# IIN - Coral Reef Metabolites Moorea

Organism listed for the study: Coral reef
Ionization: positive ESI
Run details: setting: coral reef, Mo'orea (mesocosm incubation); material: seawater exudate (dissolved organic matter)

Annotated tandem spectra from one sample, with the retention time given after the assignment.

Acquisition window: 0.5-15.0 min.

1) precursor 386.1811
{"data": [[351.144,100,"C18H23O7+"],[333.133,55,"C18H21O6+"],[305.138,52,"C17H21O5+"],[369.154,44,"C18H25O8+"],[323.149,44,"C17H23O6+"],[333.170,35],[245.117,30,"C15H17O3+"],[259.133,28,"C16H19O3+"],[287.128,27,"C17H19O4+"],[351.181,25],[291.123,23,"C16H19O5+"],[273.113,21,"C16H17O4+"],[263.128,20,"C15H19O4+"],[277.143,20,"C16H21O4+"],[203.107,19,"C13H15O2+"],[287.164,18],[315.123,18,"C18H19O5+"],[305.174,16],[309.134,16,"C16H21O6+"],[145.102,16,"C11H13+"],[217.122,15,"C14H17O2+"],[231.138,15,"C15H19O2+"]]}
2) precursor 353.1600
{"data": [[353.159,100,"C18H25O7+ (precursor)"],[289.143,76,"C17H21O4+"],[335.149,68,"C18H23O6+"],[317.138,59,"C18H21O5+"],[229.123,57,"C15H17O2+"],[215.107,53,"C14H15O2+"],[275.128,53,"C16H19O4+"],[307.154,48,"C17H23O5+"],[243.138,41,"C16H19O2+"],[187.112,41,"C13H15O+"],[257.117,39,"C16H17O3+"],[145.101,39,"C11H13+"],[119.086,37,"C9H11+"],[201.128,36,"C14H17O+"],[233.118,36,"C14H17O3+"],[157.101,35,"C12H13+"],[271.132,34,"C17H19O3+"],[159.117,34,"C12H15+"],[293.138,34,"C16H21O5+"],[107.086,33,"C8H11+"],[175.112,32,"C12H15O+"],[247.133,32,"C15H19O3+"]]}
3) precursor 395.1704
{"data": [[395.169,100,"C20H27O8+ (precursor)"],[331.154,74,"C19H23O5+"],[377.161,73,"C20H25O7+"],[359.149,68,"C20H23O6+"],[313.143,63,"C19H21O4+"],[271.133,61,"C17H19O3+"],[285.149,60,"C18H21O3+"],[243.138,48,"C16H19O2+"],[299.128,46,"C18H19O4+"],[317.139,41,"C18H21O5+"],[187.112,40,"C13H15O+"],[257.118,40,"C16H17O3+"],[119.086,39,"C9H11+"],[157.102,37,"C12H13+"],[349.165,37,"C19H25O6+"],[211.112,36,"C15H15O+"],[229.123,36,"C15H17O2+"],[257.154,35,"C17H21O2+"],[289.143,35,"C17H21O4+"],[123.081,35,"C8H11O+"],[359.187,35],[303.159,34,"C18H23O4+"]]}
4) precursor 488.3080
{"data": [[101.060,100,"C5H9O2+"],[89.060,72,"C4H9O2+"],[133.086,48,"C6H13O3+"],[113.060,18,"C6H9O2+"],[117.055,15,"C5H9O3+"],[87.044,14,"C4H7O2+"],[177.112,14,"C8H17O4+"],[439.255,11,"C20H39O10+"],[99.044,7,"C5H7O2+"],[435.160,6],[389.158,6],[375.145,5],[393.157,5],[447.345,5],[407.170,4],[403.140,4],[453.174,4],[315.123,4],[329.139,4],[81.070,4],[131.070,4],[99.081,4]]}
5) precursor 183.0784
{"data": [[98.984,100,"H4O4P+"],[127.016,39,"C2H8O4P+"],[155.047,12,"C4H12O4P+"]]}
6) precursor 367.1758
{"data": [[331.154,100,"C19H23O5+"],[285.149,97,"C18H21O3+"],[349.165,94,"C19H25O6+"],[303.123,89,"C17H19O5+"],[303.160,89,"C18H23O4+"],[367.171,87],[229.123,81,"C15H17O2+"],[289.144,74,"C17H21O4+"],[243.138,72,"C16H19O2+"],[257.154,71,"C17H21O2+"],[215.108,69,"C14H15O2+"],[275.129,68,"C16H19O4+"],[173.096,67,"C12H13O+"],[349.126,66],[321.171,66,"C18H25O5+"],[271.133,65,"C17H19O3+"],[187.112,64,"C13H15O+"],[257.117,61,"C16H17O3+"],[171.118,59,"C13H15+"],[243.101,59],[350.163,57],[157.101,57,"C12H13+"]]}
7) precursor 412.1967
{"data": [[377.160,100,"C20H25O7+"],[331.154,64,"C19H23O5+"],[395.172,58],[359.150,57,"C20H23O6+"],[313.143,39,"C19H21O4+"],[349.166,37,"C19H25O6+"],[303.159,29,"C18H23O4+"],[317.139,26,"C18H21O5+"],[285.149,26,"C18H21O3+"],[377.121,24],[271.133,23,"C17H19O3+"],[341.139,21,"C20H21O5+"],[412.202,21],[349.128,20,"C18H21O7+"],[253.124,19,"C17H17O2+"],[299.128,19,"C18H19O4+"],[120.081,19],[243.137,17,"C16H19O2+"],[109.065,17,"C7H9O+"],[345.134,17,"C19H21O6+"],[289.143,16,"C17H21O4+"],[285.113,16,"C17H17O4+"]]}
8) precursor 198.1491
{"data": [[198.149,100,"C11H20NO2+ (precursor)"],[180.139,65,"C11H18NO+"],[152.144,21,"C10H18N+"],[110.097,5,"C7H12N+"],[109.101,4,"C8H13+"],[138.091,3,"C8H12NO+"],[170.154,3,"C10H20NO+"],[179.994,2],[136.022,2],[137.096,2]]}
9) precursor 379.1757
{"data": [[379.175,100,"C20H27O7+ (precursor)"],[315.159,55,"C19H23O4+"],[361.166,40,"C20H25O6+"],[343.154,37,"C20H23O5+"],[333.171,36,"C19H25O5+"],[255.138,35,"C17H19O2+"],[301.144,32,"C18H21O4+"],[269.153,32,"C18H21O2+"],[245.153,30,"C16H21O2+"],[213.128,29,"C15H17O+"],[319.155,28,"C18H23O5+"],[171.117,28,"C13H15+"],[241.123,26,"C16H17O2+"],[297.148,26,"C19H21O3+"],[283.133,26,"C18H19O3+"],[362.166,25],[183.117,24,"C14H15+"],[185.133,24,"C14H17+"],[287.164,23,"C18H23O3+"],[187.112,22,"C13H15O+"],[227.144,22,"C16H19O+"],[109.065,22,"C7H9O+"]]}
10) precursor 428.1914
{"data": [[89.060,100,"C4H9O2+"],[133.086,67,"C6H13O3+"],[87.044,21,"C4H7O2+"],[177.113,16,"C8H17O4+"],[393.155,15,"C20H25O8+"],[131.071,11,"C6H11O3+"],[99.081,10,"C6H11O+"],[365.161,10,"C19H25O7+"],[347.150,9,"C19H23O6+"],[375.182,9],[333.134,9,"C18H21O6+"],[393.194,8],[411.159,8],[375.144,8,"C20H23O7+"],[81.070,7,"C6H9+"],[315.123,7,"C18H19O5+"],[347.187,6],[269.157,6],[301.144,6,"C18H21O4+"],[329.139,6,"C19H21O5+"],[379.136,6],[287.129,6,"C17H19O4+"]]}
11) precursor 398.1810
{"data": [[363.144,100,"C19H23O7+"],[381.153,63],[317.139,62,"C18H21O5+"],[140.144,56],[345.133,55,"C19H21O6+"],[335.149,50,"C18H23O6+"],[363.182,47],[345.171,38],[299.128,36,"C18H19O4+"],[289.143,29,"C17H21O4+"],[271.133,26,"C17H19O3+"],[317.175,26],[398.184,23,"C19H28NO8+ (precursor)"],[303.123,23,"C17H19O5+"],[243.139,22,"C16H19O2+"],[327.160,22],[241.086,21],[381.193,21],[299.164,21],[275.128,19,"C16H19O4+"],[257.118,19,"C16H17O3+"],[321.134,18,"C17H21O6+"]]}
12) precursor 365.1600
{"data": [[365.158,100,"C19H25O7+ (precursor)"],[347.149,53,"C19H23O6+"],[99.044,48,"C5H7O2+"],[301.144,41,"C18H21O4+"],[241.122,36,"C16H17O2+"],[319.154,33,"C18H23O5+"],[347.187,31],[329.175,30],[287.128,30,"C17H19O4+"],[329.139,29,"C19H21O5+"],[259.132,27,"C16H19O3+"],[109.065,26,"C7H9O+"],[199.112,25,"C14H15O+"],[171.117,25,"C13H15+"],[159.117,24,"C12H15+"],[301.180,24],[255.138,23,"C17H19O2+"],[157.101,23,"C12H13+"],[283.169,22],[133.101,22,"C10H13+"],[173.096,21,"C12H13O+"],[119.086,21,"C9H11+"]]}
13) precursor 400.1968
{"data": [[365.161,100,"C19H25O7+"],[347.150,64,"C19H23O6+"],[319.155,58,"C18H23O5+"],[301.144,47,"C18H21O4+"],[383.173,41],[337.166,34,"C18H25O6+"],[305.139,34,"C17H21O5+"],[287.129,29,"C17H19O4+"],[329.139,28,"C19H21O5+"],[333.134,27,"C18H21O6+"],[319.118,26,"C17H19O6+"],[259.133,26,"C16H19O3+"],[273.149,23,"C17H21O3+"],[241.124,22,"C16H17O2+"],[337.129,21,"C17H21O7+"],[351.145,21,"C18H23O7+"],[245.118,20],[217.123,18,"C14H17O2+"],[365.123,18],[323.150,18,"C17H23O6+"],[231.138,17,"C15H19O2+"],[255.138,17,"C17H19O2+"]]}
14) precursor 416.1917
{"data": [[381.154,100,"C19H25O8+"],[363.144,78,"C19H23O7+"],[335.149,61,"C18H23O6+"],[353.161,58,"C18H25O7+"],[317.138,52,"C18H21O5+"],[303.122,47,"C17H19O5+"],[321.133,44,"C17H21O6+"],[257.117,37,"C16H17O3+"],[345.133,37,"C19H21O6+"],[384.216,37],[399.165,36,"C19H27O9+"],[349.129,36,"C18H21O7+"],[275.128,35,"C16H19O4+"],[363.181,34],[229.122,32],[289.143,31,"C17H21O4+"],[339.145,30,"C17H23O7+"],[285.112,28,"C17H17O4+"],[303.159,27,"C18H23O4+"],[331.117,27,"C18H19O6+"],[293.138,27,"C16H21O5+"],[271.133,26,"C17H19O3+"]]}
15) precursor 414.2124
{"data": [[379.176,100,"C20H27O7+"],[89.060,94,"C4H9O2+"],[361.165,83,"C20H25O6+"],[333.170,62,"C19H25O5+"],[379.137,59],[133.086,53,"C6H13O3+"],[301.143,51,"C18H21O4+"],[315.159,48,"C19H23O4+"],[87.044,44,"C4H7O2+"],[333.133,41,"C18H21O6+"],[351.143,40,"C18H23O7+"],[397.140,39],[319.154,38,"C18H23O5+"],[273.148,37,"C17H21O3+"],[347.149,36,"C19H23O6+"],[283.133,36,"C18H19O3+"],[329.139,35,"C19H21O5+"],[343.154,35,"C20H23O5+"],[127.075,34,"C7H11O2+"],[397.187,32,"C20H29O8+"],[351.181,31,"C19H27O6+"],[361.127,30]]}
16) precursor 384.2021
{"data": [[349.165,100,"C19H25O6+"],[89.060,84,"C4H9O2+"],[331.154,60,"C19H23O5+"],[367.176,59,"C19H27O7+"],[303.159,57,"C18H23O4+"],[321.170,45,"C18H25O5+"],[349.127,44],[177.113,39,"C8H17O4+"],[285.148,39,"C18H21O3+"],[303.122,34,"C17H19O5+"],[321.133,33,"C17H21O6+"],[367.137,31],[133.086,30,"C6H13O3+"],[289.143,30,"C17H21O4+"],[275.128,27,"C16H19O4+"],[257.153,27,"C17H21O2+"],[243.138,25,"C16H19O2+"],[271.133,24,"C17H19O3+"],[229.122,24],[384.208,23],[317.139,20,"C18H21O5+"],[87.044,20,"C4H7O2+"]]}
17) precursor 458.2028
{"data": [[117.055,100,"C5H9O3+"],[184.074,46,"C9H12O4+•"],[104.107,39],[157.086,30,"C8H13O3+"],[127.076,22,"C7H11O2+"],[405.154,21,"C21H25O8+"],[423.167,21,"C21H27O9+"],[426.226,20],[377.162,18],[101.060,16,"C5H9O2+"],[359.149,15,"C20H23O6+"],[363.144,13,"C19H23O7+"],[133.086,13,"C6H13O3+"],[89.060,12,"C4H9O2+"],[345.134,11,"C19H21O6+"],[195.123,11,"C8H19O5+"],[161.081,11,"C7H13O4+"],[103.039,10,"C4H7O3+"],[331.154,10,"C19H23O5+"],[373.126,9],[86.097,9],[387.140,9]]}

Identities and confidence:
1 (386.1811): Likely formula C18H24O8 ([M+NH4]+, ion C18H28NO8+). RT = 5.31 min
2 (353.1600): Likely formula C18H24O7 ([M+H]+, ion C18H25O7+). Estimated probability 0.96. RT = 5.78 min
3 (395.1704): The ion is C20H27O8+. Estimated probability 1.00. RT = 5.68 min
4 (488.3080): Likely formula C21H42O11 ([M+NH4]+, ion C21H46NO11+). Estimated probability 0.93. RT = 5.32 min
5 (183.0784): Best structure, with high confidence: Triethyl phosphate, CCOP(=O)(OCC)OCC (C6H15O4P, [M+H]+). Class: Organic phosphoric acids and derivatives. Estimated probability 0.98. RT = 5.36 min.
Ranked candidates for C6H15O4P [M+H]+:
  98% Triethyl phosphate, CCOP(=O)(OCC)OCC
  2% something else
6 (367.1758): Likely formula C19H26O7 ([M+H]+, ion C19H27O7+). RT = 5.43 min
7 (412.1967): Likely formula C20H26O8 ([M+NH4]+, ion C20H30NO8+). RT = 5.41 min
8 (198.1491): The ion is C11H20NO2+. RT = 5.51 min
9 (379.1757): The ion is C20H27O7+. Estimated probability 1.00. RT = 6.01 min
10 (428.1914): Likely formula C20H26O9 ([M+NH4]+, ion C20H30NO9+). RT = 6.02 min
11 (398.1810): The ion is C19H28NO8+. RT = 5.25 min
12 (365.1600): The ion is C19H25O7+. Estimated probability 1.00. RT = 5.98 min
13 (400.1968): Likely formula C19H26O8 ([M+NH4]+, ion C19H30NO8+). RT = 5.55 min
14 (416.1917): Likely formula C19H26O9 ([M+NH4]+, ion C19H30NO9+). Estimated probability 0.88. RT = 5.46 min
15 (414.2124): Likely formula C20H28O8 ([M+NH4]+, ion C20H32NO8+). RT = 5.89 min
16 (384.2021): Likely formula C19H26O7 ([M+NH4]+, ion C19H30NO7+). Estimated probability 0.97. RT = 5.95 min
17 (458.2028): The ion is best explained as C21H32NO10+. RT = 5.29 min
